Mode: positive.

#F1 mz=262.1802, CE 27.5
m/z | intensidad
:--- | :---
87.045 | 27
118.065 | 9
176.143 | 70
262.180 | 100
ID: The ion is C16H24NO2+.
Fragment ions: 87.045: C4H7O2+ (loss of C12H17N); 118.065: C8H8N+ (loss of C8H16O2); 176.143: C12H18N+ (loss of C4H6O2); 262.180: C16H24NO2+ precursor

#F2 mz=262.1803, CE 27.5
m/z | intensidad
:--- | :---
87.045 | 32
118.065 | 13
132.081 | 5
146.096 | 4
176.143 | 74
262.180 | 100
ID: The ion is C16H24NO2+.
Fragment ions: 87.045: C4H7O2+ (loss of C12H17N); 118.065: C8H8N+ (loss of C8H16O2); 132.081: C9H10N+ (loss of C7H14O2); 146.096: C10H12N+ (loss of C6H12O2); 176.143: C12H18N+ (loss of C4H6O2); 262.180: C16H24NO2+ precursor

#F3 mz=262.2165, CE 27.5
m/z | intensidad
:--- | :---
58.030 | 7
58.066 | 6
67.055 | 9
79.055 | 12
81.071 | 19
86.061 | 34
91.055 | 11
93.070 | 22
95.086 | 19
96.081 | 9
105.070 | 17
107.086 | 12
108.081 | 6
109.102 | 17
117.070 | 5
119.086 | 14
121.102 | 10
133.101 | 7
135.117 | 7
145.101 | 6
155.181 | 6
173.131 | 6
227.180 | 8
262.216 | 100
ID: The ion is C17H28NO+.
Fragment ions: 58.030: C2H4NO+; 58.066: C3H8N+; 67.055: C5H7+ (loss of C12H21NO); 79.055: C6H7+ (loss of C11H21NO); 81.071: C6H9+ (loss of C11H19NO); 86.061: C4H8NO+ (loss of C13H20); 91.055: C7H7+ (loss of C10H21NO); 93.070: C7H9+ (loss of C10H19NO); 95.086: C7H11+ (loss of C10H17NO); 96.081: C6H10N+ (loss of C11H18O); 105.070: C8H9+ (loss of C9H19NO); 107.086: C8H11+ (loss of C9H17NO); 108.081: C7H10N+ (loss of C10H18O); 109.102: C8H13+ (loss of C9H15NO); 117.070: C9H9+ (loss of C8H19NO); 119.086: C9H11+ (loss of C8H17NO); 121.102: C9H13+ (loss of C8H15NO); 133.101: C10H13+ (loss of C7H15NO); 135.117: C10H15+ (loss of C7H13NO); 145.101: C11H13+ (loss of C6H15NO); 155.181: C11H23+ (loss of C6H5NO); 227.180: C17H23+ (loss of H2O + NH3); 262.216: C17H28NO+ precursor

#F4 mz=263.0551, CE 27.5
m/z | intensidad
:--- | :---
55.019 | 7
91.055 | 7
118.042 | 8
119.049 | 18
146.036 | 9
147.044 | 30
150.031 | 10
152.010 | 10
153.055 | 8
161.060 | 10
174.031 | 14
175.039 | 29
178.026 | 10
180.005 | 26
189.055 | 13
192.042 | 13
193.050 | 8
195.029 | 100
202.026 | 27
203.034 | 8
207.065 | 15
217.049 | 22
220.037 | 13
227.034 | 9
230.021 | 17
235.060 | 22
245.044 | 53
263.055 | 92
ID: The ion is C13H11O6+.
Fragment ions: 55.019: C3H3O+; 91.055: C7H7+ (loss of C6H4O6); 119.049: C8H7O+ (loss of C5H4O5); 147.044: C9H7O2+ (loss of C4H4O4); 152.010: C7H4O4+•; 161.060: C10H9O2+ (loss of C3H2O4); 174.031: C10H6O3+•; 175.039: C10H7O3+ (loss of C3H4O3); 189.055: C11H9O3+ (loss of C2H2O3); 192.042: C10H8O4+•; 193.050: C10H9O4+ (loss of C3H2O2); 195.029: C9H7O5+ (loss of C4H4O); 202.026: C11H6O4+•; 203.034: C11H7O4+ (loss of C2H4O2); 207.065: C11H11O4+ (loss of C2O2); 217.049: C12H9O4+ (loss of CH2O2); 220.037: C11H8O5+•; 227.034: C13H7O4+ (loss of 2 H2O); 235.060: C12H11O5+ (loss of CO); 245.044: C13H9O5+ (loss of H2O); 263.055: C13H11O6+ precursor

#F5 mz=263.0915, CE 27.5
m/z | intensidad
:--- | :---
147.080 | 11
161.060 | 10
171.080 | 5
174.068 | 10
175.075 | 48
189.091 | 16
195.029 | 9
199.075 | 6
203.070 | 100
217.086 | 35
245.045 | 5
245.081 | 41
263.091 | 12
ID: Ion C14H15O5+, likely [M+H]+ of C14H14O5; structure open.
Fragment ions: 147.080: C10H11O+ (loss of C4H4O4); 161.060: C10H9O2+ (loss of C4H6O3); 171.080: C12H11O+ (loss of C2H4O4); 174.068: C11H10O2+•; 175.075: C11H11O2+ (loss of C3H4O3); 189.091: C12H13O2+ (loss of C2H2O3); 195.029: C9H7O5+ (loss of C5H8); 199.075: C13H11O2+ (loss of CH2O2 + H2O); 203.070: C12H11O3+ (loss of C2H4O2); 217.086: C13H13O3+ (loss of CH2O2); 245.081: C14H13O4+ (loss of H2O); 263.091: C14H15O5+ precursor

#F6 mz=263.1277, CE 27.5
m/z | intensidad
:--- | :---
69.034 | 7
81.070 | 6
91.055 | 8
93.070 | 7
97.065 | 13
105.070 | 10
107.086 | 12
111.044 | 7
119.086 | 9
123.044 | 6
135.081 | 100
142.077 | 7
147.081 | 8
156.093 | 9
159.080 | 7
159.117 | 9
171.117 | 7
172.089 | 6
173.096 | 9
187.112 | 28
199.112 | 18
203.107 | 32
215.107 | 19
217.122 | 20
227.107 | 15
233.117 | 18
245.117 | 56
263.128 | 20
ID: The ion is C15H19O4+.
Fragment ions: 69.034: C4H5O+ (loss of C11H14O3); 81.070: C6H9+ (loss of C9H10O4); 91.055: C7H7+ (loss of C8H12O4); 93.070: C7H9+ (loss of C8H10O4); 97.065: C6H9O+ (loss of C9H10O3); 105.070: C8H9+ (loss of C7H10O4); 107.086: C8H11+ (loss of C7H8O4); 111.044: C6H7O2+ (loss of C9H12O2); 119.086: C9H11+ (loss of C6H8O4); 123.044: C7H7O2+ (loss of C8H12O2); 135.081: C9H11O+ (loss of C6H8O3); 147.081: C10H11O+ (loss of C5H8O3); 159.080: C11H11O+ (loss of C4H8O3); 159.117: C12H15+ (loss of C3H4O4); 171.117: C13H15+ (loss of C2H4O4); 173.096: C12H13O+ (loss of C3H6O3); 187.112: C13H15O+ (loss of C2H4O3); 199.112: C14H15O+ (loss of CH2O2 + H2O); 203.107: C13H15O2+ (loss of C2H4O2); 215.107: C14H15O2+ (loss of CH4O2); 217.122: C14H17O2+ (loss of CH2O2); 227.107: C15H15O2+ (loss of 2 H2O); 233.117: C14H17O3+ (loss of CH2O); 245.117: C15H17O3+ (loss of H2O); 263.128: C15H19O4+ precursor

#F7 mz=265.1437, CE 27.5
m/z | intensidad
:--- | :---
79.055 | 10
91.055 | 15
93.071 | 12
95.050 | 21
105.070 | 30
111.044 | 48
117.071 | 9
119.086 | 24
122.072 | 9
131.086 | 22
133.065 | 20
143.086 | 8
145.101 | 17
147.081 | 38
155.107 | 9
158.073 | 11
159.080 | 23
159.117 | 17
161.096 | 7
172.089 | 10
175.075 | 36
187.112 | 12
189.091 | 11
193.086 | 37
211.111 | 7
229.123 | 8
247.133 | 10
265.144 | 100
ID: The ion is C15H21O4+.
Fragment ions: 79.055: C6H7+ (loss of C9H14O4); 91.055: C7H7+ (loss of C8H14O4); 93.071: C7H9+ (loss of C8H12O4); 95.050: C6H7O+ (loss of C9H14O3); 105.070: C8H9+ (loss of C7H12O4); 111.044: C6H7O2+ (loss of C9H14O2); 117.071: C9H9+ (loss of C6H12O4); 119.086: C9H11+ (loss of C6H10O4); 122.072: C8H10O+•; 131.086: C10H11+ (loss of C5H10O4); 133.065: C9H9O+ (loss of C6H12O3); 143.086: C11H11+ (loss of C4H10O4); 145.101: C11H13+ (loss of C4H8O4); 147.081: C10H11O+ (loss of C5H10O3); 155.107: C9H15O2+ (loss of C6H6O2); 158.073: C11H10O+•; 159.080: C11H11O+ (loss of C4H10O3); 159.117: C12H15+ (loss of C3H6O4); 161.096: C11H13O+ (loss of C4H8O3); 172.089: C12H12O+•; 175.075: C11H11O2+ (loss of C4H10O2); 187.112: C13H15O+ (loss of C2H6O3); 189.091: C12H13O2+ (loss of C3H8O2); 193.086: C11H13O3+ (loss of C4H8O); 211.111: C15H15O+ (loss of 3 H2O); 229.123: C15H17O2+ (loss of 2 H2O); 247.133: C15H19O3+ (loss of H2O); 265.144: C15H21O4+ precursor

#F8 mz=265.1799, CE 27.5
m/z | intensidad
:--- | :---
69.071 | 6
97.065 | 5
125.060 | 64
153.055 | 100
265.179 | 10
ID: The ion is C16H25O3+.
Fragment ions: 69.071: C5H9+ (loss of C11H16O3); 97.065: C6H9O+ (loss of C10H16O2); 125.060: C7H9O2+ (loss of C9H16O); 153.055: C8H9O3+ (loss of C8H16); 265.179: C16H25O3+ precursor

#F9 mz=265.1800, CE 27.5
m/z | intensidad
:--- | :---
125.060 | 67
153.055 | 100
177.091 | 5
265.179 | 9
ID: The ion is C16H25O3+.
Fragment ions: 125.060: C7H9O2+ (loss of C9H16O); 153.055: C8H9O3+ (loss of C8H16); 177.091: C11H13O2+ (loss of C5H12O); 265.179: C16H25O3+ precursor

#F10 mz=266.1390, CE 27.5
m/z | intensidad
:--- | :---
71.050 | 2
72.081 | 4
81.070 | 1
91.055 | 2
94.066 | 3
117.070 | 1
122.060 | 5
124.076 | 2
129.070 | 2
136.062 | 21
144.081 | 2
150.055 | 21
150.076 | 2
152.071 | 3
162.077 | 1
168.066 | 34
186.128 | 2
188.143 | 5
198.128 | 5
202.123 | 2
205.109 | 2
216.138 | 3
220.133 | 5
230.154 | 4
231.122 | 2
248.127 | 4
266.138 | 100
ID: The ion is C14H20NO4+.
Fragment ions: 71.050: C4H7O+ (loss of C10H13NO3); 72.081: C4H10N+ (loss of C10H10O4); 81.070: C6H9+ (loss of C8H11NO4); 91.055: C7H7+ (loss of C7H13NO4); 94.066: C6H8N+ (loss of C8H12O4); 117.070: C9H9+ (loss of C5H11NO4); 122.060: C7H8NO+ (loss of C7H12O3); 124.076: C7H10NO+ (loss of C7H10O3); 129.070: C10H9+ (loss of C4H11NO4); 144.081: C10H10N+ (loss of C4H10O4); 150.055: C8H8NO2+ (loss of C6H12O2); 150.076: C5H12NO4+ (loss of C9H8); 152.071: C8H10NO2+ (loss of C6H10O2); 162.077: C6H12NO4+ (loss of C8H8); 168.066: C8H10NO3+ (loss of C6H10O); 186.128: C13H16N+ (loss of CH4O4); 188.143: C13H18N+ (loss of CH2O4); 202.123: C13H16NO+ (loss of CH2O2 + H2O); 220.133: C13H18NO2+ (loss of CH2O2); 248.127: C14H18NO3+ (loss of H2O); 266.138: C14H20NO4+ precursor

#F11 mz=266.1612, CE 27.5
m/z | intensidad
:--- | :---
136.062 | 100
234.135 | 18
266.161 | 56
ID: Ion C12H20N5O2+, likely [M+H]+ of C12H19N5O2; structure open. Likely class: Imidazopyrimidines.
Fragment ions: 136.062: C5H6N5+ (loss of C7H14O2); 234.135: C11H16N5O+ (loss of CH4O); 266.161: C12H20N5O2+ precursor

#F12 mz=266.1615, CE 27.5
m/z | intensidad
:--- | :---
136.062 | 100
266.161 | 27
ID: Ion C12H20N5O2+, likely [M+H]+ of C12H19N5O2; structure open. Likely class: Imidazopyrimidines.
Fragment ions: 136.062: C5H6N5+ (loss of C7H14O2); 266.161: C12H20N5O2+ precursor

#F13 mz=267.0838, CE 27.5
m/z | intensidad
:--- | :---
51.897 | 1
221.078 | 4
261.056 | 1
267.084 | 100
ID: The ion is C11H16NaO6+.
Fragment ions: 221.078: C10H14NaO4+ (loss of CH2O2); 267.084: C11H16NaO6+ precursor

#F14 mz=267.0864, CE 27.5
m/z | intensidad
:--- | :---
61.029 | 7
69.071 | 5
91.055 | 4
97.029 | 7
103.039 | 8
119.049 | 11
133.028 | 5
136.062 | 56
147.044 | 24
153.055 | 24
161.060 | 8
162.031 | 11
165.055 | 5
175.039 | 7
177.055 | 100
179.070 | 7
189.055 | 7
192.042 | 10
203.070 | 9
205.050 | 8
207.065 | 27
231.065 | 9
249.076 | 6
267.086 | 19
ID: The ion is C13H15O6+.
Fragment ions: 61.029: C2H5O2+; 69.071: C5H9+ (loss of C8H6O6); 91.055: C7H7+ (loss of C6H8O6); 97.029: C5H5O2+ (loss of C8H10O4); 103.039: C4H7O3+ (loss of C9H8O3); 119.049: C8H7O+ (loss of C5H8O5); 133.028: C8H5O2+ (loss of C5H10O4); 147.044: C9H7O2+ (loss of C4H8O4); 153.055: C8H9O3+ (loss of C5H6O3); 161.060: C10H9O2+ (loss of C3H6O4); 162.031: C9H6O3+•; 165.055: C9H9O3+ (loss of C4H6O3); 175.039: C10H7O3+ (loss of C3H8O3); 177.055: C10H9O3+ (loss of C3H6O3); 179.070: C10H11O3+ (loss of C3H4O3); 189.055: C11H9O3+ (loss of C2H6O3); 192.042: C10H8O4+•; 203.070: C12H11O3+ (loss of CH2O2 + H2O); 205.050: C11H9O4+ (loss of C2H6O2); 207.065: C11H11O4+ (loss of C2H4O2); 231.065: C13H11O4+ (loss of 2 H2O); 249.076: C13H13O5+ (loss of H2O); 267.086: C13H15O6+ precursor

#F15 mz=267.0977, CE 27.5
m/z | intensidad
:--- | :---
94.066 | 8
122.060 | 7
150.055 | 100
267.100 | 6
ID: Ion C12H15N2O5+, likely [M+H]+ of C12H14N2O5; structure open.
Fragment ions: 94.066: C6H8N+ (loss of C6H7NO5); 122.060: C7H8NO+ (loss of C5H7NO4); 150.055: C8H8NO2+ (loss of C4H7NO3); 267.100: C12H15N2O5+ precursor

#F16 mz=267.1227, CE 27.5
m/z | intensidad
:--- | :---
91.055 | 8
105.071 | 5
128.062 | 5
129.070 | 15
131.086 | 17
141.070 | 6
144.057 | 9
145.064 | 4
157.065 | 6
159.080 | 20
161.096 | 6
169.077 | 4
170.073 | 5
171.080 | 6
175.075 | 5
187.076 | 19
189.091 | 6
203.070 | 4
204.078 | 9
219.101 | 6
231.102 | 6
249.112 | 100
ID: Ion C14H19O5+, likely [M+H]+ of C14H18O5; structure open.
Fragment ions: 91.055: C7H7+ (loss of C7H12O5); 105.071: C8H9+ (loss of C6H10O5); 129.070: C10H9+ (loss of C4H10O5); 131.086: C10H11+ (loss of C4H8O5); 141.070: C11H9+ (loss of C3H10O5); 145.064: C10H9O+ (loss of C4H10O4); 157.065: C11H9O+ (loss of C3H10O4); 159.080: C11H11O+ (loss of C3H8O4); 161.096: C11H13O+ (loss of C3H6O4); 171.080: C12H11O+ (loss of C2H8O4); 175.075: C11H11O2+ (loss of C3H8O3); 187.076: C12H11O2+ (loss of C2H8O3); 189.091: C12H13O2+ (loss of C2H6O3); 203.070: C12H11O3+ (loss of C2H8O2); 219.101: C13H15O3+ (loss of CH4O2); 231.102: C14H15O3+ (loss of 2 H2O); 249.112: C14H17O4+ (loss of H2O)

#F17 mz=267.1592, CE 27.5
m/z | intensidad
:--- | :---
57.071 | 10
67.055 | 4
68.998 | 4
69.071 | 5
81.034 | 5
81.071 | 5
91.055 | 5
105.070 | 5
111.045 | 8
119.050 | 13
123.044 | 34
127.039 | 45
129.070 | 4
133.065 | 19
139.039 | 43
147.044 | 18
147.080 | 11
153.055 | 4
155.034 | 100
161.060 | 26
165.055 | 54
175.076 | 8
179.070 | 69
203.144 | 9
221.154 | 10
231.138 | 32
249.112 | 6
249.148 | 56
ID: The ion is C15H23O4+.
Fragment ions: 57.071: C4H9+; 67.055: C5H7+; 68.998: C3HO2+ (loss of C12H22O2); 69.071: C5H9+ (loss of C10H14O4); 81.034: C5H5O+ (loss of C10H18O3); 81.071: C6H9+ (loss of C9H14O4); 91.055: C7H7+ (loss of C8H16O4); 105.070: C8H9+ (loss of C7H14O4); 111.045: C6H7O2+ (loss of C9H16O2); 119.050: C8H7O+ (loss of C7H16O3); 123.044: C7H7O2+ (loss of C8H16O2); 127.039: C6H7O3+ (loss of C9H16O); 129.070: C10H9+ (loss of C5H14O4); 133.065: C9H9O+ (loss of C6H14O3); 139.039: C7H7O3+ (loss of C8H16O); 147.080: C10H11O+ (loss of C5H12O3); 153.055: C8H9O3+ (loss of C7H14O); 155.034: C7H7O4+ (loss of C8H16); 165.055: C9H9O3+ (loss of C6H14O); 179.070: C10H11O3+ (loss of C5H12O); 203.144: C14H19O+ (loss of CH2O2 + H2O); 221.154: C14H21O2+ (loss of CH2O2); 231.138: C15H19O2+ (loss of 2 H2O); 249.148: C15H21O3+ (loss of H2O)

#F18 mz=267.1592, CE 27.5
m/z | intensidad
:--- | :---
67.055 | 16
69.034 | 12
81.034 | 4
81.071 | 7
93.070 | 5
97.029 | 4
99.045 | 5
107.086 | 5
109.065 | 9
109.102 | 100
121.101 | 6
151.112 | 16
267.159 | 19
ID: The ion is C15H23O4+.
Fragment ions: 67.055: C5H7+; 69.034: C4H5O+ (loss of C11H18O3); 81.034: C5H5O+ (loss of C10H18O3); 81.071: C6H9+ (loss of C9H14O4); 93.070: C7H9+ (loss of C8H14O4); 97.029: C5H5O2+ (loss of C10H18O2); 99.045: C5H7O2+ (loss of C10H16O2); 107.086: C8H11+ (loss of C7H12O4); 109.065: C7H9O+ (loss of C8H14O3); 109.102: C8H13+ (loss of C7H10O4); 121.101: C9H13+ (loss of C6H10O4); 151.112: C10H15O+ (loss of C5H8O3); 267.159: C15H23O4+ precursor

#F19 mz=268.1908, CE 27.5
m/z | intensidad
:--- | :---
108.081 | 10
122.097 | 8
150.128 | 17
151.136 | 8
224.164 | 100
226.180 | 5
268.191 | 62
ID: The ion is C15H26NO3+.
Fragment ions: 108.081: C7H10N+ (loss of C8H16O3); 122.097: C8H12N+ (loss of C7H14O3); 150.128: C10H16N+ (loss of C5H10O3); 224.164: C13H22NO2+ (loss of C2H4O); 226.180: C13H24NO2+ (loss of C2H2O); 268.191: C15H26NO3+ precursor

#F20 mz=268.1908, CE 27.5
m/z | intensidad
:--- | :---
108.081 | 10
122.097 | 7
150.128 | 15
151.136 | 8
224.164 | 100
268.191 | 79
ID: The ion is C15H26NO3+.
Fragment ions: 108.081: C7H10N+ (loss of C8H16O3); 122.097: C8H12N+ (loss of C7H14O3); 150.128: C10H16N+ (loss of C5H10O3); 224.164: C13H22NO2+ (loss of C2H4O); 268.191: C15H26NO3+ precursor

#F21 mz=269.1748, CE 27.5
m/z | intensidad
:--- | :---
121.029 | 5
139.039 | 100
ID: Ion C15H25O4+, likely [M+H]+ of C15H24O4; structure open.
Fragment ions: 121.029: C7H5O2+ (loss of C8H20O2); 139.039: C7H7O3+ (loss of C8H18O)

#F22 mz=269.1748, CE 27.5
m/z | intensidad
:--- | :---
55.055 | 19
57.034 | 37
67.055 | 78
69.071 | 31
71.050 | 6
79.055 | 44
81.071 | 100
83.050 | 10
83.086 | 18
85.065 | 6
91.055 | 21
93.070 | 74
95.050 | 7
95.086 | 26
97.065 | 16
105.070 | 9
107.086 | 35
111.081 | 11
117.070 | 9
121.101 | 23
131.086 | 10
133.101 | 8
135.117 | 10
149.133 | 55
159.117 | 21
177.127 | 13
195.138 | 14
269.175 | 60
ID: The ion is C15H25O4+.
Fragment ions: 55.055: C4H7+; 57.034: C3H5O+; 67.055: C5H7+; 69.071: C5H9+; 71.050: C4H7O+ (loss of C11H18O3); 79.055: C6H7+ (loss of C9H18O4); 81.071: C6H9+ (loss of C9H16O4); 83.050: C5H7O+ (loss of C10H18O3); 83.086: C6H11+ (loss of C9H14O4); 85.065: C5H9O+ (loss of C10H16O3); 91.055: C7H7+ (loss of C8H18O4); 93.070: C7H9+ (loss of C8H16O4); 95.050: C6H7O+ (loss of C9H18O3); 95.086: C7H11+ (loss of C8H14O4); 97.065: C6H9O+ (loss of C9H16O3); 105.070: C8H9+ (loss of C7H16O4); 107.086: C8H11+ (loss of C7H14O4); 111.081: C7H11O+ (loss of C8H14O3); 117.070: C9H9+ (loss of C6H16O4); 121.101: C9H13+ (loss of C6H12O4); 131.086: C10H11+ (loss of C5H14O4); 133.101: C10H13+ (loss of C5H12O4); 135.117: C10H15+ (loss of C5H10O4); 149.133: C11H17+ (loss of C4H8O4); 159.117: C12H15+ (loss of C3H10O4); 177.127: C12H17O+ (loss of C3H8O3); 195.138: C12H19O2+ (loss of C3H6O2); 269.175: C15H25O4+ precursor

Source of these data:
Species named by the depositors: Ardisia japonica
Acquired on: Q Exactive
Study: Reference metabolome of Ardisia japonica, several tissues, redundant spectra removed
